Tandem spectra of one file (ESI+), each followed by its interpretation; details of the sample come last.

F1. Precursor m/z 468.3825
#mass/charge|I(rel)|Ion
159.1144|6.6|
163.1506|4.1|
165.1277|10.4|C11H17O+
219.1682|4.0|
323.2703|20.9|
324.2766|6.7|
391.3355|9.7|
409.3445|100.0|
410.3477|16.3|
450.3708|20.1|C29H49NNaO+ (H2O lost)
451.3179|24.0|
451.3771|8.3|
452.3246|8.6|
453.3298|6.8|
468.3795|63.7|C29H51NNaO2+ (precursor)
Best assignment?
Composition C29H51NNaO2+; not identified further. This ion alone may not settle the call. Estimated probability 0.95. Retention 11.4 min.

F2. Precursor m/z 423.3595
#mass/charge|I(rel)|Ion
95.0858|8.5|C7H11+
109.1018|13.1|C8H13+
121.1000|12.9|
123.1173|6.3|
133.1022|7.1|C10H13+
135.1171|9.7|
137.1317|11.4|C10H17+
145.0985|6.5|
147.1168|5.9|C11H15+
159.1169|7.3|C12H15+
161.1332|10.3|
163.1485|7.1|
175.1456|5.9|
177.1674|6.1|
191.1797|12.9|
201.1655|8.0|C15H21+
205.1607|7.0|
205.1924|8.7|C15H25+
217.1926|16.2|C16H25+
219.1732|12.0|C15H23O+
231.2122|10.1|C17H27+ (C13H20O lost)
241.1985|6.0|
271.2431|6.6|C20H31+ (C10H16O lost)
327.2673|18.6|C23H35O+ (C7H12 lost)
339.2667|10.8|C24H35O+ (C6H12 lost)
363.3035|13.0|C27H39+ (C3H8O lost)
405.3523|7.7|C30H45+ (H2O lost)
423.3596|100.0|C30H47O+ (precursor)
Best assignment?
Best ion formula, uncertain: C30H47O+. Estimated probability 0.88. Retention 11.7 min.

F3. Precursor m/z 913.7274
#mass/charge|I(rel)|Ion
439.3542|18.6|C30H47O2+
457.3666|100.0|C30H49O3+
458.3692|20.4|
Which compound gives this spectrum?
Composition C60H97O6+; not identified further. Estimated probability 0.95. Retention 13.1 min.

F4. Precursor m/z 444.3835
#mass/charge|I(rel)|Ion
109.1010|7.5|C8H13+
177.1633|33.5|
189.1637|14.3|
191.1783|8.2|
193.1582|4.0|C13H21O+
201.1632|4.8|C15H21+
203.1788|8.0|
205.1578|4.6|C14H21O+
217.1936|6.4|C16H25+
233.1877|5.0|C16H25O+
259.2044|4.1|C18H27O+ (C11H23NO lost)
299.2346|5.9|C21H31O+ (C8H19NO lost)
391.3331|7.5|C29H43+ (2 H2O + NH3 lost)
409.3456|84.2|C29H45O+ (H2O + NH3 lost)
410.3492|19.9|
425.3390|6.5|
426.3438|6.1|
427.3563|100.0|C29H47O2+ (NH3 lost)
428.3591|25.8|
Which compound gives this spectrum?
Composition C29H50NO2+; not identified further. Estimated probability 1.00. Retention 12.5 min.

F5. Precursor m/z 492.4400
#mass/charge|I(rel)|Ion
109.1014|4.1|C8H13+
229.1940|11.4|C17H25+
245.1908|5.4|C17H25O+
247.2056|54.0|C17H27O+
259.2036|18.9|C18H27O+
425.3766|64.0|C30H49O+ (CH9NO2 lost)
426.3816|10.6|
439.3558|5.2|
443.3884|100.0|C30H51O2+ (CH7NO lost)
444.3916|25.1|
456.3520|5.3|
457.3658|23.6|
458.3695|4.5|
475.3983|4.3|
492.4332|4.4|
Best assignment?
Likely formula C31H54O3 ([M+NH4]+, ion C31H58NO3+). Estimated probability 0.95. Retention 13.1 min.

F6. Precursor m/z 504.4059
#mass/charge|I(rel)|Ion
409.3465|9.3|C29H45O+ (C2H9NO3 lost)
437.3402|14.4|C30H45O2+ (CH9NO2 lost)
455.3510|6.3|C30H47O3+ (CH7NO lost)
469.3676|100.0|C31H49O3+ (H2O + NH3 lost)
470.3685|20.4|
487.3730|23.3|C31H51O4+ (NH3 lost)
488.3800|5.5|
What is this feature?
Likely formula C31H50O4 ([M+NH4]+, ion C31H54NO4+). Estimated probability 0.92. Retention 12.3 min.

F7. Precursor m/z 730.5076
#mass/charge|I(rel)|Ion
81.0712|38.1|C6H9+
93.0685|30.8|C7H9+
107.0842|21.3|C8H11+
109.0994|62.1|C8H13+
119.0870|21.4|C9H11+
139.1136|39.4|
145.1002|21.4|C11H13+
147.1156|39.9|C11H15+
149.1333|19.0|
153.1332|18.8|
159.1107|22.1|
161.1314|24.9|
165.1278|25.0|C11H17O+
171.1114|22.6|
173.1202|34.4|
184.0713|27.9|
193.1217|26.7|C12H17O2+
229.1401|75.2|
267.1594|55.1|C15H23O4+
269.1733|100.0|C15H25O4+
277.2188|47.3|C18H29O2+
293.2072|20.5|C18H29O3+
335.2513|34.8|
351.2539|28.0|C21H35O4+
423.2699|22.7|C24H39O6+
533.4246|37.1|C33H57O5+ (C6H15NO6 lost)
595.3799|32.6|
730.5037|48.1|C39H72NO11+ (precursor)
What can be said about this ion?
Composition C39H72NO11+; not identified further. Estimated probability 0.97. Retention 12.4 min.

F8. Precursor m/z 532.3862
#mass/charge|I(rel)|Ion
95.0851|6.4|C7H11+
109.1013|6.5|C8H13+
121.1009|9.9|
123.1166|6.0|
125.0592|5.0|C7H9O2+
125.1326|5.1|C9H17+
135.1178|11.5|
139.0742|5.6|C8H11O2+
149.1328|5.0|
153.0908|5.3|C9H13O2+
167.1070|5.6|C10H15O2+
181.1241|4.8|
273.2598|5.6|C20H33+
275.2718|60.6|C20H35+
276.2773|8.8|
289.2882|11.4|C21H37+
299.2722|15.0|
317.2842|23.9|
318.2880|4.7|
335.2931|100.0|C22H39O2+ (C6H15NO6 lost)
336.2995|14.7|
395.3139|44.6|C24H43O4+ (C4H11NO4 lost)
396.3221|5.5|
437.3337|6.6|
455.3354|91.8|C26H47O6+ (C2H7NO2 lost)
456.3361|13.5|
497.3590|11.0|
532.3920|7.0|
What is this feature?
Likely formula C28H50O8 ([M+NH4]+, ion C28H54NO8+). Estimated probability 0.98. Retention 13.0 min.

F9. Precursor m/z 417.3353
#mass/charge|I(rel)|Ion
95.0854|16.4|C7H11+
109.1006|15.2|C8H13+
111.1154|4.3|C8H15+
123.1166|12.4|
135.1174|7.7|
137.1312|4.9|C10H17+
149.1307|6.6|
163.1483|6.3|
177.1625|7.1|
189.1256|4.4|C13H17O+
191.1793|10.8|
193.1210|6.4|C12H17O2+
195.1373|7.5|C12H19O2+
199.1341|9.1|C11H19O3+
205.1941|78.1|C15H25+
206.1958|6.6|
207.1377|11.9|C13H19O2+
219.2089|13.9|C16H27+ (C11H18O3 lost)
221.1503|5.2|
225.1493|5.4|C13H21O3+ (C14H24 lost)
235.1671|9.9|C15H23O2+ (C12H22O lost)
289.2134|9.5|C19H29O2+ (C8H16O lost)
383.2939|9.4|C26H39O2+ (CH6O lost)
383.3275|8.8|
399.3246|53.7|C27H43O2+ (H2O lost)
400.3249|11.8|
401.3049|17.1|C26H41O3+ (CH4 lost)
417.3341|100.0|C27H45O3+ (precursor)
Annotation?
Composition C27H45O3+; not identified further. Estimated probability 0.97. Retention 11.4 min.

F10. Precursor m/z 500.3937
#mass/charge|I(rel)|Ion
125.0931|8.4|
153.0912|4.1|C9H13O2+
187.1432|4.0|
191.1778|10.1|
227.1259|82.5|C12H19O4+
228.1302|9.0|
241.1931|4.2|C18H25+
313.2734|34.9|C19H37O3+ (C9H17NO3 lost)
314.2726|4.1|
421.3470|8.0|C23H49O6+ (C5H5N lost)
422.3518|7.1|C22H48NO6+ (C6H6 lost)
423.3271|10.8|
423.3587|10.0|
424.3678|4.1|
439.3127|7.6|
440.3476|5.8|
441.3651|13.8|
442.3806|4.1|
465.3576|100.0|C28H49O5+ (H2O + NH3 lost)
466.3565|15.3|C27H48NO5+ (CH6O lost)
483.3629|13.4|C28H51O6+ (NH3 lost)
500.3879|25.6|C28H54NO6+ (precursor)
What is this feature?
Likely formula C28H50O6 ([M+NH4]+, ion C28H54NO6+). Estimated probability 0.91. Retention 13.4 min.

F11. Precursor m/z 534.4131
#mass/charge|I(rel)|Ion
83.0492|10.6|C5H7O+
95.0859|24.9|C7H11+
109.1000|18.6|C8H13+
119.0890|11.6|
121.1020|20.3|
123.0769|14.4|
133.1009|10.1|C10H13+
135.1156|44.7|
137.1320|11.5|C10H17+
149.1311|14.2|
177.1638|16.4|
187.1498|12.5|C14H19+
189.1635|14.4|
191.1796|100.0|
192.1751|10.5|C13H22N+
203.1779|34.3|
217.1954|16.9|C16H25+
231.1739|21.8|C16H23O+
249.1784|10.9|
421.3412|26.3|C30H45O+ (C2H11NO4 lost)
422.3489|13.3|
439.3524|82.8|C30H47O2+ (C2H9NO3 lost)
440.3623|16.9|
456.3396|11.7|
471.3858|12.8|C31H51O3+ (CH5NO2 lost)
499.3792|73.3|C32H51O4+ (H2O + NH3 lost)
500.3786|14.6|
534.4159|20.5|C32H56NO5+ (precursor)
Annotation?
Likely formula C32H52O5 ([M+NH4]+, ion C32H56NO5+). Estimated probability 0.95. Retention 13.1 min.

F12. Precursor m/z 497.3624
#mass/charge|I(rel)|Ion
175.1483|1.1|C13H19+
189.1645|15.0|
190.1677|1.4|
203.1770|0.9|
205.1608|1.2|
229.1588|5.0|C16H21O+
230.1594|1.1|
231.1730|1.0|C16H23O+
233.1521|16.5|C15H21O2+
233.1899|1.5|C16H25O+
234.1538|2.5|
247.1716|2.5|C16H23O2+
249.1832|15.2|C16H25O2+
250.1887|1.6|
375.3200|1.6|
379.2512|0.9|
417.3348|1.5|C27H45O3+ (C5H4O lost)
419.3354|3.7|
421.3463|0.9|C30H45O+ (C2H4O3 lost)
435.3424|1.5|
437.3408|15.3|C30H45O2+ (C2H4O2 lost)
438.3456|3.7|
439.3527|1.5|C30H47O2+ (C2H2O2 lost)
463.3420|8.6|
479.3503|4.9|C32H47O3+ (H2O lost)
480.3836|4.6|
481.3611|3.4|
497.3619|100.0|C32H49O4+ (precursor)
What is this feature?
Composition C32H49O4+; not identified further. Estimated probability 1.00. Retention 11.9 min.

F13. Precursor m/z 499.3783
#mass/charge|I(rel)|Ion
421.3456|100.0|C30H45O+ (C2H6O3 lost)
422.3482|20.2|
439.3556|37.7|C30H47O2+ (C2H4O2 lost)
440.3584|8.8|
465.3591|5.1|
481.3645|21.0|C32H49O3+ (H2O lost)
482.3623|6.6|
499.3770|15.6|C32H51O4+ (precursor)
Annotation?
Composition C32H51O4+; not identified further. Estimated probability 0.99. Retention 13.4 min.

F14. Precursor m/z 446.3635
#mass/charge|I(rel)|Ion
163.1451|8.3|
177.1632|4.2|
191.1772|8.1|
203.1789|4.8|
219.1373|5.4|C14H19O2+
411.3242|25.5|C28H43O2+ (H2O + NH3 lost)
411.3601|22.6|
412.3305|5.9|
429.3336|100.0|C28H45O3+ (NH3 lost)
430.3357|24.6|
446.3614|7.8|C28H48NO3+ (precursor)
Which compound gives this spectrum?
Likely formula C28H44O3 ([M+NH4]+, ion C28H48NO3+). Estimated probability 0.95. Retention 11.4 min.

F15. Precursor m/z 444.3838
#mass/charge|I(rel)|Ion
95.0853|4.1|C7H11+
107.0860|5.0|C8H11+
109.1013|6.4|C8H13+
121.1005|4.5|
163.1484|11.4|
177.1641|19.5|
189.1630|5.3|
191.1424|16.0|C13H19O+
191.1780|5.1|
203.1782|10.9|
205.1577|8.7|C14H21O+
205.1947|6.7|C15H25+
217.1949|19.8|C16H25+
221.1895|4.8|C15H25O+
229.1948|8.8|C17H25+
231.1734|7.8|C16H23O+
247.2038|14.7|C17H27O+ (C12H23NO lost)
259.2051|10.9|C18H27O+ (C11H23NO lost)
299.2365|12.4|C21H31O+ (C8H19NO lost)
313.2497|5.0|C22H33O+ (C7H17NO lost)
409.3456|91.9|C29H45O+ (H2O + NH3 lost)
410.3487|22.7|
427.3559|100.0|C29H47O2+ (NH3 lost)
428.3607|22.7|
What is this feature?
Composition C29H50NO2+; not identified further. Estimated probability 1.00. Retention 12.1 min.

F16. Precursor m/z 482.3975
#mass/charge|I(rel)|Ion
205.1615|4.9|
205.1991|6.9|
327.2664|8.5|C23H35O+ (C9H17NO lost)
422.3501|9.6|
423.3600|100.0|C30H47O+ (C2H5NO lost)
424.3661|18.0|
441.3684|10.5|C30H49O2+ (C2H3N lost)
482.3981|53.0|C32H52NO2+ (precursor)
What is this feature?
Composition C32H52NO2+; not identified further. This ion alone may not settle the call. Estimated probability 0.93. Retention 11.6 min.

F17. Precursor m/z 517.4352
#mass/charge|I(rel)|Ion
107.0890|5.8|
109.1007|15.0|C8H13+
135.1140|6.1|
149.1305|9.8|
163.1440|7.9|
189.1567|8.1|
191.1814|14.6|
201.1658|7.1|
205.1947|9.6|C15H25+
219.1737|6.2|C15H23O+
235.1696|6.4|C15H23O2+
249.1800|16.0|
421.3390|14.4|C25H45N2O3+ (C7H12 lost)
422.3696|7.6|
423.3601|8.7|
439.3512|59.1|C30H47O2+ (C2H10N2O lost)
440.3593|50.5|
441.3515|13.9|
457.3594|28.5|
464.4032|7.6|
481.3627|13.4|
482.3853|13.2|
483.3779|14.8|
499.3826|18.9|
499.4149|21.4|
500.4110|19.1|C32H54NO3+ (NH3 lost)
501.3873|11.2|
517.4312|100.0|C32H57N2O3+ (precursor)
What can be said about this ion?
Composition C32H57N2O3+; not identified further. This ion alone may not settle the call. Estimated probability 0.92. Retention 13.6 min.

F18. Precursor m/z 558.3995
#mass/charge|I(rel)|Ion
95.0850|9.2|C7H11+
97.1008|6.7|C7H13+
109.1018|8.0|C8H13+
121.1010|11.7|
123.1172|9.4|
133.1003|5.9|C10H13+
135.1162|8.6|
137.1322|6.3|C10H17+
149.1342|6.0|
153.0908|11.2|C9H13O2+
161.1330|5.4|
167.1067|8.5|C10H15O2+
179.1072|6.8|C11H15O2+
193.1218|8.8|C12H17O2+
207.1367|6.4|C13H19O2+
265.2131|5.2|C17H29O2+
275.2729|7.7|C20H35+
301.2880|39.0|C22H37+
302.2899|5.2|
315.3031|6.6|C23H39+
325.2874|10.5|
343.2991|26.0|
361.3092|100.0|C24H41O2+ (C6H15NO6 lost)
362.3132|14.3|
421.3300|67.1|C26H45O4+ (C4H11NO4 lost)
422.3326|10.1|
481.3500|17.8|C28H49O6+ (C2H7NO2 lost)
558.3999|9.1|C30H56NO8+ (precursor)
What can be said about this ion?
Likely formula C30H52O8 ([M+NH4]+, ion C30H56NO8+). Estimated probability 0.99. Retention 12.6 min.

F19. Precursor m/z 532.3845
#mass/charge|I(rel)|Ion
95.0860|4.3|C7H11+
97.1014|4.6|C7H13+
121.1012|7.2|
123.1167|4.0|
135.1161|6.2|
153.0911|5.9|C9H13O2+
167.1060|5.5|C10H15O2+
249.2565|5.4|C18H33+
273.2570|4.6|C20H33+
275.2727|50.9|C20H35+
276.2755|5.8|
289.2879|7.1|C21H37+
299.2723|11.2|
317.2831|35.0|
318.2869|5.2|
335.2943|100.0|C22H39O2+ (C6H15NO6 lost)
336.2962|15.1|
395.3148|61.8|C24H43O4+ (C4H11NO4 lost)
396.3170|9.5|
455.3351|19.1|C26H47O6+ (C2H7NO2 lost)
532.3828|5.5|C28H54NO8+ (precursor)
Best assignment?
Likely formula C28H50O8 ([M+NH4]+, ion C28H54NO8+). Estimated probability 1.00. Retention 12.3 min.

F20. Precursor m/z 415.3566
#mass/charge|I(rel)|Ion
81.0701|10.0|C6H9+
95.0856|22.2|C7H11+
101.0952|14.8|C6H13O+
109.1004|10.0|C8H13+
115.1126|8.4|C7H15O+
119.0850|5.7|C9H11+
123.1182|5.5|
135.1190|5.7|
137.1329|33.3|C10H17+
175.1453|5.7|
215.1771|11.2|C16H23+
227.1794|11.6|C17H23+ (C11H24O2 lost)
229.1936|63.1|C17H25+ (C11H22O2 lost)
230.1959|8.7|
241.1924|29.9|C18H25+ (C10H22O2 lost)
245.1912|14.0|C17H25O+ (C11H22O lost)
247.2043|90.5|C17H27O+ (C11H20O lost)
248.2083|12.8|
255.2107|6.0|C19H27+ (C9H20O2 lost)
257.2242|6.7|C19H29+ (C9H18O2 lost)
259.2039|65.5|C18H27O+ (C10H20O lost)
260.2097|5.3|
273.2195|7.2|C19H29O+ (C9H18O lost)
275.2382|7.1|C19H31O+ (C9H16O lost)
301.2519|6.3|C21H33O+ (C7H14O lost)
397.3438|39.6|C28H45O+ (H2O lost)
398.3452|6.0|
415.3552|100.0|C28H47O2+ (precursor)
What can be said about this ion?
Composition C28H47O2+; not identified further. Estimated probability 1.00. Retention 13.5 min.

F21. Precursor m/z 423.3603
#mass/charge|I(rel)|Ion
95.0856|7.7|C7H11+
109.1010|11.0|C8H13+
119.0832|5.0|
121.1006|11.0|
123.1170|20.9|
137.1321|10.2|C10H17+
147.1190|8.2|
163.1495|7.2|
177.1629|10.2|
179.1782|5.9|C13H23+
191.1797|15.3|
201.1609|8.0|
203.1787|10.6|
205.1606|6.8|C14H21O+
205.1945|9.1|C15H25+
217.1953|13.5|C16H25+
231.1758|5.3|C16H23O+ (C14H24 lost)
245.1891|47.2|C17H25O+ (C13H22 lost)
246.1902|5.7|
257.1885|37.4|C18H25O+ (C12H22 lost)
258.1927|5.4|
271.2021|7.5|C19H27O+ (C11H20 lost)
341.2803|5.8|C24H37O+ (C6H10 lost)
389.3033|24.7|
405.3145|5.7|
405.3444|13.2|
407.3133|25.1|
423.3608|100.0|C30H47O+ (precursor)
What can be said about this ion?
Composition C30H47O+; not identified further. Estimated probability 1.00. Retention 13.3 min.

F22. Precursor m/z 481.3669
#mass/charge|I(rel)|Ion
109.1014|9.2|C8H13+
121.0974|4.1|
161.1319|2.4|
173.1337|2.9|C13H17+
175.1499|4.9|
177.1623|3.4|
181.1575|2.3|C12H21O+
185.1337|2.8|C14H17+
187.1518|2.4|
189.1675|2.1|
203.1464|3.6|
215.1841|2.8|
217.1891|3.1|
229.1972|3.6|C17H25+
309.2505|2.1|
403.3347|7.4|C30H43+ (C2H6O3 lost)
404.3372|1.9|
421.3470|29.3|C30H45O+ (C2H4O2 lost)
422.3480|7.4|
423.3621|8.8|C30H47O+ (C2H2O2 lost)
439.3180|6.0|C29H43O3+ (C3H6 lost)
440.3636|2.2|
445.3304|1.9|
445.3627|2.3|
447.3488|5.1|
463.3603|9.8|C32H47O2+ (H2O lost)
464.3658|3.9|
481.3668|100.0|C32H49O3+ (precursor)
Which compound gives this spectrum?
Composition C32H49O3+; not identified further. This ion alone may not settle the call. Estimated probability 0.96. Retention 11.3 min.

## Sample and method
Organism or sample type: Euphorbia fiherenensis
Mass spectrometer: Maxis II q-TOF
Preparation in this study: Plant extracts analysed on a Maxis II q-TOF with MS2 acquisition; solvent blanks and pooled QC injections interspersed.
Dataset: Various plant parts
Tags: Euphorbia, LC-MS
Repository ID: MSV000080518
